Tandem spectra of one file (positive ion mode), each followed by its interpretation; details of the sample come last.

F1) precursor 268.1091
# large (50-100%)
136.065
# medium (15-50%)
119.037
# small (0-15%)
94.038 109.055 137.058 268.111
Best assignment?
Ion C10H14N5O4+, likely [M+H]+ of C10H13N5O4; structure open. Class: Purine nucleosides. (p = 1.00). RT 120 s.
Peak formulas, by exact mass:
  137.058 C3H9N2O4+
Ranked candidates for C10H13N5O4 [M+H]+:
  Adenosine, Nc1ncnc2c1ncn2C1OC(CO)C(O)C1O (30%)
  Nc1ncnc2c1ncn2C(CO)OC(C=O)CO (5%)
  4-(6-aminopurin-9-yl)-2-(hydroxymethyl)oxolane-3,4-diol, Nc1ncnc2c1ncn2C1(O)COC(CO)C1O (5%)
  2-(hydroxymethyl)-5-(2-imino-1H-purin-9-yl)oxolane-3,4-diol, N=c1nc2c(c[nH]1)ncn2C1OC(CO)C(O)C1O (3%)
  something else (57%)

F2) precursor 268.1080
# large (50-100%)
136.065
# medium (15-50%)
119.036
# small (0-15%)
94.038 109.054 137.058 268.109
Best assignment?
Ion C10H14N5O4+, likely [M+H]+ of C10H13N5O4; structure open. Class: Purine nucleosides. (p = 1.00). RT 156 s.
Peak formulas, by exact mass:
  119.036 C5H3N4+
Ranked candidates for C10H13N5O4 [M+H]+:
  Adenosine, Nc1ncnc2c1ncn2C1OC(CO)C(O)C1O (30%)
  Nc1ncnc2c1ncn2C(CO)OC(C=O)CO (5%)
  4-(6-aminopurin-9-yl)-2-(hydroxymethyl)oxolane-3,4-diol, Nc1ncnc2c1ncn2C1(O)COC(CO)C1O (5%)
  2-(hydroxymethyl)-5-(2-imino-1H-purin-9-yl)oxolane-3,4-diol, N=c1nc2c(c[nH]1)ncn2C1OC(CO)C(O)C1O (3%)
  something else (57%)

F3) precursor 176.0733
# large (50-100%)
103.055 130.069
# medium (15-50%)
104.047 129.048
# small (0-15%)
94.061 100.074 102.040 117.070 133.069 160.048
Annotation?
No annotation. RT 245 s.

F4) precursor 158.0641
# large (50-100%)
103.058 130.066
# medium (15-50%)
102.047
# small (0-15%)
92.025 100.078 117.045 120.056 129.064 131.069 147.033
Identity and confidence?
No confident match or formula. RT 256 s.

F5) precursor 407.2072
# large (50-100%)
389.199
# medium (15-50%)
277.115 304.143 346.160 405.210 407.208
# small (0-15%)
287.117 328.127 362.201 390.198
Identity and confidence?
Level 4: C21H25F3N4O | [M+H]+. RT 271 s.
Peak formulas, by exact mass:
  407.208 C21H26F3N4O+ precursor
  389.199 C21H24F3N4+ (loss of H2O)
  362.201 C20H26F2N3O+ (loss of CFN)
  277.115 C15H15F2N2O+

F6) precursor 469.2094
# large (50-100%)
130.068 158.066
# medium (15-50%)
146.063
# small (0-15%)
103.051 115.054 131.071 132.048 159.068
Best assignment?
Not annotated. RT 304 s.

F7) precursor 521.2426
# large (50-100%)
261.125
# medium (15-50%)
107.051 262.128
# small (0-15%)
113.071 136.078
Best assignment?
The ion is C28H33N4O6+. Class: Carboxylic acids and derivatives. (p = 1.00). RT 328 s.
Peak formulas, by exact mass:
  113.071 C5H9N2O+
  107.051 C7H7O+

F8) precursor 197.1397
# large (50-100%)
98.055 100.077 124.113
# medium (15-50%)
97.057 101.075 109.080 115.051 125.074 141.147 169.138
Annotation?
Unassigned. RT 345 s.

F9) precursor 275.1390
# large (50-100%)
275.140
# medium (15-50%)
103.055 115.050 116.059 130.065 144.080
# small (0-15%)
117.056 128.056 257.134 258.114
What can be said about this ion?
Best formula C15H18N2O3 as [M+H]+; not identified further. RT 346 s.
Peak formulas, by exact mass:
  275.140 C15H19N2O3+ precursor
  258.114 C15H16NO3+ (loss of NH3)
  144.080 C10H10N+
  130.065 C9H8N+
  117.056 C5H9O3+
  115.050 C4H7N2O2+
  103.055 C8H7+

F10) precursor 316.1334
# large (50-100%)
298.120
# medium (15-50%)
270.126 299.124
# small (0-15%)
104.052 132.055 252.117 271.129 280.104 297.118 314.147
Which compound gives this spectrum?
Ion C16H18N3O4+, likely [M+H]+ of C16H17N3O4; structure open. (p = 0.91). RT 400 s.
Peak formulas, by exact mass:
  298.120 C16H16N3O3+ (loss of H2O)
  270.126 C15H16N3O2+ (loss of CH2O2)
  132.055 C7H6N3+
Ranked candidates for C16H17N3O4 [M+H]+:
  Asperochramide D, O=C1NC(CC2(O)C(=O)Nc3ccccc32)C(=O)N2CCCC12 (19%)
  O=C1C2CCCN2C(=O)C2(O)CC3(O)c4ccccc4NC3N12 (in silico) (3%)
  O=C1C2C(O)C3(O)c4ccccc4NC3N2C(=O)C2CCCN12 (in silico) (3%)
  something else (75%)

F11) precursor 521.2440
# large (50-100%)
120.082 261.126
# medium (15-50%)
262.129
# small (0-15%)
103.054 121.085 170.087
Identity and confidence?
The ion is C28H33N4O6+. Class: Carboxylic acids and derivatives. (p = 0.98). RT 405 s.
Peak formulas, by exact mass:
  120.082 C8H10N+
  103.054 C8H7+

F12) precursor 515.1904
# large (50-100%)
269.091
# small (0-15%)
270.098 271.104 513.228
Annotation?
The ion is C26H28N4NaO6+. (p = 0.90). RT 510 s.

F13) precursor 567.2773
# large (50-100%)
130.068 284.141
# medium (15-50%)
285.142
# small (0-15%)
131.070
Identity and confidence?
The ion is C32H35N6O4+. Class: Carboxylic acids and derivatives. (p = 1.00). RT 521 s.

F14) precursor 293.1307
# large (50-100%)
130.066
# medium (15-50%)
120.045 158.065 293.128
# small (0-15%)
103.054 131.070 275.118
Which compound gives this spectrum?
Ion C18H17N2O2+, likely [M+H]+ of C18H16N2O2; structure open. (p = 0.98). RT 522 s.
Peak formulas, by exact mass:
  293.128 C18H17N2O2+ precursor
  275.118 C18H15N2O+ (loss of H2O)
  130.066 C9H8N+
  120.045 C7H6NO+
  103.054 C8H7+

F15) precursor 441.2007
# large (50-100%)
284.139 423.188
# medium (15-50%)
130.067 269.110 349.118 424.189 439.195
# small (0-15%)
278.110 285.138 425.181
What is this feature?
Formula C21H22F2N8O ([M+H]+), rings plus double bonds: 14. No structure assigned. RT 562 s.
Peak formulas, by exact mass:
  423.188 C21H21F2N8+ (loss of H2O)
  349.118 C18H14FN6O+ (loss of C3H9FN2)

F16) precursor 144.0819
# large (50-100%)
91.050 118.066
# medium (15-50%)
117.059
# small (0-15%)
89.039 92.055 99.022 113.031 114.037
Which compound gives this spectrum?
Unknown. RT 595 s.

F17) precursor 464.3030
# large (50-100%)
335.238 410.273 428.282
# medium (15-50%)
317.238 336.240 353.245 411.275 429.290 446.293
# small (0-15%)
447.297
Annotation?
The ion is C26H42NO6+. Class: Steroids and steroid derivatives. (p = 1.00). RT 782 s.
Peak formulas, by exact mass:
  446.293 C26H40NO5+ (loss of H2O)
  428.282 C26H38NO4+ (loss of 2 H2O)
  410.273 C26H36NO3+ (loss of 3 H2O)
  353.245 C24H33O2+
  335.238 C24H31O+

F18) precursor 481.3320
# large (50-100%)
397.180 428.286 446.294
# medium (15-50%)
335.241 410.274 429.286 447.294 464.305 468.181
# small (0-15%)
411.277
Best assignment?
Ion C26H45N2O6+, likely [M+NH4]+ of C26H41NO6; structure open. Class: Steroids and steroid derivatives. (p = 0.94). RT 783 s.
Peak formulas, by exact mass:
  464.305 C26H42NO6+ (loss of NH3)
  446.294 C26H40NO5+ (loss of H2O + NH3)
  410.274 C26H36NO3+ (loss of H9NO3)
Ranked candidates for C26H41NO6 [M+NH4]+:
  7-oxo-glycodeoxycholate, CC(CCC(=O)NCC(=O)O)C1CCC2C3C(=O)CC4CC(O)CCC4(C)C3CC(O)C12C (15%)
  something else (85%)

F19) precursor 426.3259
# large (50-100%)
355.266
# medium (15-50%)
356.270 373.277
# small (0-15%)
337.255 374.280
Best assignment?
[M+NH4]+ of C24H40O5: cholic acid, CC(CCC(=O)O)C1CCC2C3C(O)CC4CC(O)CCC4(C)C3CC(O)C12C, or an isomer much like it. Class: Steroids and steroid derivatives. (p = 0.97). RT 813 s.
Peak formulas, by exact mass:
  373.277 C24H37O3+ (loss of 2 H2O + NH3)
  355.266 C24H35O2+ (loss of H9NO3)
  337.255 C24H33O+ (loss of H11NO4)
Ranked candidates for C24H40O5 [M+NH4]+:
  cholic acid, CC(CCC(=O)O)C1CCC2C3C(O)CC4CC(O)CCC4(C)C3CC(O)C12C (22%)
  Muricholic acid, CC(CCC(=O)O)C1CCC2C3C(O)C(O)C4CC(O)CCC4(C)C3CCC12C (10%)
  CC(CCC(=O)O)C1C(O)CC2C3C(O)CC4CCCCC4(C)C3CC(O)C21C (7%)
  CC(CCC(=O)O)C1CC(O)C2C3CCC4CC(O)CCC4(C)C3C(O)CC12C (5%)
  1,3,12-Trihydroxycholan-24-oic acid, CC(CCC(=O)O)C1CCC2C3CCC4CC(O)CC(O)C4(C)C3CC(O)C12C (4%)
  something else (52%)

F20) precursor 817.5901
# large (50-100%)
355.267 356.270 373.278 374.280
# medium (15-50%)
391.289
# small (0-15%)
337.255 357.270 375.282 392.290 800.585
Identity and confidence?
The ion is C48H81O10+. Class: Steroids and steroid derivatives. (p = 1.00). RT 815 s.
Peak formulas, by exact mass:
  391.289 C24H39O4+
  373.278 C24H37O3+
  355.267 C24H35O2+
  337.255 C24H33O+
Ranked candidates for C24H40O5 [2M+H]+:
  cholic acid, CC(CCC(=O)O)C1CCC2C3C(O)CC4CC(O)CCC4(C)C3CC(O)C12C (30%)
  something else (70%)

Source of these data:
Organism or sample type: Micromonospora craterilacus
Mass spectrometer: micrOTOF-Q II
Study design: Marine bacterial isolates were grown in A1 liquid medium and extracted with ethyl acetate for molecular networking. The runs cover different isolates plus a medium control.
Preparation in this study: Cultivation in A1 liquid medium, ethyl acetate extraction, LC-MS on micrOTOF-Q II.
Medium: A1 liquid medium
Material: culture extract
Extract: ethyl acetate
Title: Dataset Creation from GNPS Molcular Networking - LOTE03
